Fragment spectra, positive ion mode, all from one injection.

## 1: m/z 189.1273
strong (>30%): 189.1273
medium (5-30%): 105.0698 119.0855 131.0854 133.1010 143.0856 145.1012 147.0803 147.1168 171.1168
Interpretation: The ion is C13H17O+. Estimated probability 1.00. Retention time: 217 s.
Fragment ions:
  105.0698 = C8H9+ (C5H8O lost)
  119.0855 = C9H11+ (C4H6O lost)
  131.0854 = C10H11+ (C3H6O lost)
  133.1010 = C10H13+ (C3H4O lost)
  143.0856 = C11H11+ (C2H6O lost)
  145.1012 = C11H13+ (C2H4O lost)
  147.0803 = C10H11O+ (C3H6 lost)
  147.1168 = C11H15+ (C2H2O lost)
  171.1168 = C13H15+ (H2O lost)
  189.1273 = C13H17O+ precursor

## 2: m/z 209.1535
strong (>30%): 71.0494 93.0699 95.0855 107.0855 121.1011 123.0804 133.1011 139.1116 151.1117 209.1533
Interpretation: The ion is C13H21O2+. Estimated probability 1.00. Retention time: 232 s.
Fragment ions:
  71.0494 = C4H7O+ (C9H14O lost)
  93.0699 = C7H9+ (C6H12O2 lost)
  95.0855 = C7H11+ (C6H10O2 lost)
  107.0855 = C8H11+ (C5H10O2 lost)
  121.1011 = C9H13+ (C4H8O2 lost)
  123.0804 = C8H11O+ (C5H10O lost)
  133.1011 = C10H13+ (C3H8O2 lost)
  139.1116 = C9H15O+ (C4H6O lost)
  151.1117 = C10H15O+ (C3H6O lost)
  209.1533 = C13H21O2+ precursor

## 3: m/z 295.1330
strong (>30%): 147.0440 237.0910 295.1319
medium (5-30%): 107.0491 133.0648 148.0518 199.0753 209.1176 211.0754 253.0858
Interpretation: The ion is C19H19O3+. Estimated probability 0.99. Retention time: 234 s.
Fragment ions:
  107.0491 = C7H7O+ (C12H12O2 lost)
  133.0648 = C9H9O+ (C10H10O2 lost)
  147.0440 = C9H7O2+ (C10H12O lost)
  148.0518 = C9H8O2+•
  199.0753 = C13H11O2+ (C6H8O lost)
  211.0754 = C14H11O2+ (C5H8O lost)
  237.0910 = C16H13O2+ (C3H6O lost)
  253.0858 = C16H13O3+ (C3H6 lost)
  295.1319 = C19H19O3+ precursor

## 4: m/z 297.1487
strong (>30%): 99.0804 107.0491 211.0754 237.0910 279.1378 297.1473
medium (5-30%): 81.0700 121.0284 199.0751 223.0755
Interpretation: The ion is C19H21O3+. Estimated probability 1.00. Retention time: 239 s.
Fragment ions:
  81.0700 = C6H9+
  99.0804 = C6H11O+ (C13H10O2 lost)
  107.0491 = C7H7O+ (C12H14O2 lost)
  121.0284 = C7H5O2+ (C12H16O lost)
  199.0751 = C13H11O2+ (C6H10O lost)
  211.0754 = C14H11O2+ (C5H10O lost)
  223.0755 = C15H11O2+ (C4H10O lost)
  237.0910 = C16H13O2+ (C3H8O lost)
  279.1378 = C19H19O2+ (H2O lost)
  297.1473 = C19H21O3+ precursor

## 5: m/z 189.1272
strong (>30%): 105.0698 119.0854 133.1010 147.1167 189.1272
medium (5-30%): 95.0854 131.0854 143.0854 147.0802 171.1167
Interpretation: The ion is C13H17O+. Estimated probability 1.00. Retention time: 241 s.
Fragment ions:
  95.0854 = C7H11+ (C6H6O lost)
  105.0698 = C8H9+ (C5H8O lost)
  119.0854 = C9H11+ (C4H6O lost)
  131.0854 = C10H11+ (C3H6O lost)
  133.1010 = C10H13+ (C3H4O lost)
  143.0854 = C11H11+ (C2H6O lost)
  147.0802 = C10H11O+ (C3H6 lost)
  147.1167 = C11H15+ (C2H2O lost)
  171.1167 = C13H15+ (H2O lost)
  189.1272 = C13H17O+ precursor

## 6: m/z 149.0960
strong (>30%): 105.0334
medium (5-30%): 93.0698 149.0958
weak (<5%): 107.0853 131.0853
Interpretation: The ion is C10H13O+. Estimated probability 1.00. Retention time: 243 s.
Fragment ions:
  93.0698 = C7H9+ (C3H4O lost)
  105.0334 = C7H5O+ (C3H8 lost)
  107.0853 = C8H11+ (C2H2O lost)
  131.0853 = C10H11+ (H2O lost)
  149.0958 = C10H13O+ precursor

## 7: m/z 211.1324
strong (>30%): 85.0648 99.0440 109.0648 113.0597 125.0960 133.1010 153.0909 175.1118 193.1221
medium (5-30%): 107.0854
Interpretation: The ion is C12H19O3+. Estimated probability 1.00. Retention time: 256 s.
Fragment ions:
  85.0648 = C5H9O+ (C7H10O2 lost)
  99.0440 = C5H7O2+ (C7H12O lost)
  107.0854 = C8H11+ (C4H8O3 lost)
  109.0648 = C7H9O+ (C5H10O2 lost)
  113.0597 = C6H9O2+ (C6H10O lost)
  125.0960 = C8H13O+ (C4H6O2 lost)
  133.1010 = C10H13+ (C2H6O3 lost)
  153.0909 = C9H13O2+ (C3H6O lost)
  175.1118 = C12H15O+ (2 H2O lost)
  193.1221 = C12H17O2+ (H2O lost)

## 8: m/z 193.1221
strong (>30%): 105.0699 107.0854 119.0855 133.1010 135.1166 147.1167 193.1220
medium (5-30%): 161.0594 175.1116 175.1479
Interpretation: The ion is C12H17O2+. Estimated probability 1.00. Retention time: 259 s.
Fragment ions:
  105.0699 = C8H9+ (C4H8O2 lost)
  107.0854 = C8H11+ (C4H6O2 lost)
  119.0855 = C9H11+ (C3H6O2 lost)
  133.1010 = C10H13+ (C2H4O2 lost)
  135.1166 = C10H15+ (C2H2O2 lost)
  147.1167 = C11H15+ (CH2O2 lost)
  175.1116 = C12H15O+ (H2O lost)
  193.1220 = C12H17O2+ precursor

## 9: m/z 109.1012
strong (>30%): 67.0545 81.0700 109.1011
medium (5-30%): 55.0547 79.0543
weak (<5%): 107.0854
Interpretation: The ion is C8H13+. Estimated probability 1.00. Retention time: 266 s.
Fragment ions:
  55.0547 = C4H7+ (C4H6 lost)
  67.0545 = C5H7+ (C3H6 lost)
  79.0543 = C6H7+ (C2H6 lost)
  81.0700 = C6H9+ (C2H4 lost)
  109.1011 = C8H13+ precursor

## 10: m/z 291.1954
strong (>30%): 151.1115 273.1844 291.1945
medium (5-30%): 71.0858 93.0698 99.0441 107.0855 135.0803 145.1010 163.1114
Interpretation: The ion is C18H27O3+. Estimated probability 1.00. Retention time: 268 s.
Fragment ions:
  71.0858 = C5H11+
  93.0698 = C7H9+ (C11H18O3 lost)
  99.0441 = C5H7O2+ (C13H20O lost)
  107.0855 = C8H11+ (C10H16O3 lost)
  135.0803 = C9H11O+ (C9H16O2 lost)
  145.1010 = C11H13+ (C7H14O3 lost)
  151.1115 = C10H15O+ (C8H12O2 lost)
  163.1114 = C11H15O+ (C7H12O2 lost)
  273.1844 = C18H25O2+ (H2O lost)
  291.1945 = C18H27O3+ precursor

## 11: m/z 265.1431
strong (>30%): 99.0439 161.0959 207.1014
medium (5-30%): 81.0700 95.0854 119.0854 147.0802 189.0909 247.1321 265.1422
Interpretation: The ion is C15H21O4+. Estimated probability 1.00. Retention time: 270 s.
Fragment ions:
  81.0700 = C6H9+ (C9H12O4 lost)
  95.0854 = C7H11+ (C8H10O4 lost)
  99.0439 = C5H7O2+ (C10H14O2 lost)
  119.0854 = C9H11+ (C6H10O4 lost)
  147.0802 = C10H11O+ (C5H10O3 lost)
  161.0959 = C11H13O+ (C4H8O3 lost)
  189.0909 = C12H13O2+ (C3H8O2 lost)
  207.1014 = C12H15O3+ (C3H6O lost)
  247.1321 = C15H19O3+ (H2O lost)
  265.1422 = C15H21O4+ precursor

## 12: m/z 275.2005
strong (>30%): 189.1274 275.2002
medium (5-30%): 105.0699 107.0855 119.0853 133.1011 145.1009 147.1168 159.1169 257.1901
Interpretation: The ion is C18H27O2+. Estimated probability 1.00. Retention time: 271 s.
Fragment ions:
  105.0699 = C8H9+ (C10H18O2 lost)
  107.0855 = C8H11+ (C10H16O2 lost)
  119.0853 = C9H11+ (C9H16O2 lost)
  133.1011 = C10H13+ (C8H14O2 lost)
  145.1009 = C11H13+ (C7H14O2 lost)
  147.1168 = C11H15+ (C7H12O2 lost)
  159.1169 = C12H15+ (C6H12O2 lost)
  189.1274 = C13H17O+ (C5H10O lost)
  257.1901 = C18H25O+ (H2O lost)
  275.2002 = C18H27O2+ precursor

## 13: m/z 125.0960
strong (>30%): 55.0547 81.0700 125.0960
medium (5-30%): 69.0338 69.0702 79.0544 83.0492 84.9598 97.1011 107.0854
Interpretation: The ion is C8H13O+. Estimated probability 1.00. Retention time: 276 s.
Fragment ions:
  55.0547 = C4H7+ (C4H6O lost)
  69.0338 = C4H5O+ (C4H8 lost)
  69.0702 = C5H9+ (C3H4O lost)
  79.0544 = C6H7+ (C2H6O lost)
  81.0700 = C6H9+ (C2H4O lost)
  83.0492 = C5H7O+ (C3H6 lost)
  97.1011 = C7H13+ (CO lost)
  107.0854 = C8H11+ (H2O lost)
  125.0960 = C8H13O+ precursor

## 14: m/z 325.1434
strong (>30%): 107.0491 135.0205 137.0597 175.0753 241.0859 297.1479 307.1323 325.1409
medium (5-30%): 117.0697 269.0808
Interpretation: The ion is C20H21O4+. Estimated probability 1.00. Retention time: 279 s.
Fragment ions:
  107.0491 = C7H7O+
  117.0697 = C9H9+
  137.0597 = C8H9O2+ (C12H12O2 lost)
  175.0753 = C11H11O2+ (C9H10O2 lost)
  241.0859 = C15H13O3+ (C5H8O lost)
  269.0808 = C16H13O4+ (C4H8 lost)
  297.1479 = C19H21O3+ (CO lost)
  307.1323 = C20H19O3+ (H2O lost)
  325.1409 = C20H21O4+ precursor

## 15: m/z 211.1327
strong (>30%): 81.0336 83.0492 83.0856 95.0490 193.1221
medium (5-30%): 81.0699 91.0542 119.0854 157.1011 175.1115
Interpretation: The ion is C12H19O3+. Estimated probability 1.00. Retention time: 280 s.
Fragment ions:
  81.0336 = C5H5O+ (C7H14O2 lost)
  81.0699 = C6H9+ (C6H10O3 lost)
  83.0492 = C5H7O+ (C7H12O2 lost)
  83.0856 = C6H11+ (C6H8O3 lost)
  91.0542 = C7H7+ (C5H12O3 lost)
  95.0490 = C6H7O+ (C6H12O2 lost)
  119.0854 = C9H11+ (C3H8O3 lost)
  157.1011 = C12H13+ (3 H2O lost)
  175.1115 = C12H15O+ (2 H2O lost)
  193.1221 = C12H17O2+ (H2O lost)

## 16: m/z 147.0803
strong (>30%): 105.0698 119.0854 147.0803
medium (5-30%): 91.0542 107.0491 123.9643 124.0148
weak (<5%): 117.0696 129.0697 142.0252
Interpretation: The ion is C10H11O+. Estimated probability 1.00. Retention time: 281 s.
Fragment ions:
  91.0542 = C7H7+ (C3H4O lost)
  105.0698 = C8H9+ (C2H2O lost)
  107.0491 = C7H7O+ (C3H4 lost)
  117.0696 = C9H9+ (CH2O lost)
  119.0854 = C9H11+ (CO lost)
  129.0697 = C10H9+ (H2O lost)
  147.0803 = C10H11O+ precursor

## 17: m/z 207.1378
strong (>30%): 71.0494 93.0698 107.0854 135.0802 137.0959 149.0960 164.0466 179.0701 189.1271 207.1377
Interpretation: The ion is C13H19O2+. Estimated probability 1.00. Retention time: 281 s.
Fragment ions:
  71.0494 = C4H7O+ (C9H12O lost)
  93.0698 = C7H9+ (C6H10O2 lost)
  107.0854 = C8H11+ (C5H8O2 lost)
  135.0802 = C9H11O+ (C4H8O lost)
  137.0959 = C9H13O+ (C4H6O lost)
  149.0960 = C10H13O+ (C3H6O lost)
  189.1271 = C13H17O+ (H2O lost)
  207.1377 = C13H19O2+ precursor

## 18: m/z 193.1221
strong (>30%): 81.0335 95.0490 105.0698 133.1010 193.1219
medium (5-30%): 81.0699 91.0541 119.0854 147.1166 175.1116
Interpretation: The ion is C12H17O2+. Estimated probability 1.00. Retention time: 282 s.
Fragment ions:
  81.0335 = C5H5O+ (C7H12O lost)
  81.0699 = C6H9+ (C6H8O2 lost)
  91.0541 = C7H7+ (C5H10O2 lost)
  95.0490 = C6H7O+ (C6H10O lost)
  105.0698 = C8H9+ (C4H8O2 lost)
  119.0854 = C9H11+ (C3H6O2 lost)
  133.1010 = C10H13+ (C2H4O2 lost)
  147.1166 = C11H15+ (CH2O2 lost)
  175.1116 = C12H15O+ (H2O lost)
  193.1219 = C12H17O2+ precursor

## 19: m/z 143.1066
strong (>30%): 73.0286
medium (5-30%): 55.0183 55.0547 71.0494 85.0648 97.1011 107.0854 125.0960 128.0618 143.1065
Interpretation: The ion is C8H15O2+. Estimated probability 1.00. Retention time: 283 s.
Fragment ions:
  55.0183 = C3H3O+ (C5H12O lost)
  55.0547 = C4H7+ (C4H8O2 lost)
  71.0494 = C4H7O+ (C4H8O lost)
  73.0286 = C3H5O2+ (C5H10 lost)
  85.0648 = C5H9O+ (C3H6O lost)
  97.1011 = C7H13+ (CH2O2 lost)
  107.0854 = C8H11+ (2 H2O lost)
  125.0960 = C8H13O+ (H2O lost)
  143.1065 = C8H15O2+ precursor

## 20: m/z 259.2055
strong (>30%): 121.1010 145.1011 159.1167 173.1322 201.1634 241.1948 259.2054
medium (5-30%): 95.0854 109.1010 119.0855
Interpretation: The ion is C18H27O+. Estimated probability 1.00. Retention time: 293 s.
Fragment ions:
  95.0854 = C7H11+ (C11H16O lost)
  109.1010 = C8H13+ (C10H14O lost)
  119.0855 = C9H11+ (C9H16O lost)
  121.1010 = C9H13+ (C9H14O lost)
  145.1011 = C11H13+ (C7H14O lost)
  159.1167 = C12H15+ (C6H12O lost)
  173.1322 = C13H17+ (C5H10O lost)
  201.1634 = C15H21+ (C3H6O lost)
  241.1948 = C18H25+ (H2O lost)
  259.2054 = C18H27O+ precursor

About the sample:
Source given for the study: environmental samples
Acquired on: Q Exactive
Study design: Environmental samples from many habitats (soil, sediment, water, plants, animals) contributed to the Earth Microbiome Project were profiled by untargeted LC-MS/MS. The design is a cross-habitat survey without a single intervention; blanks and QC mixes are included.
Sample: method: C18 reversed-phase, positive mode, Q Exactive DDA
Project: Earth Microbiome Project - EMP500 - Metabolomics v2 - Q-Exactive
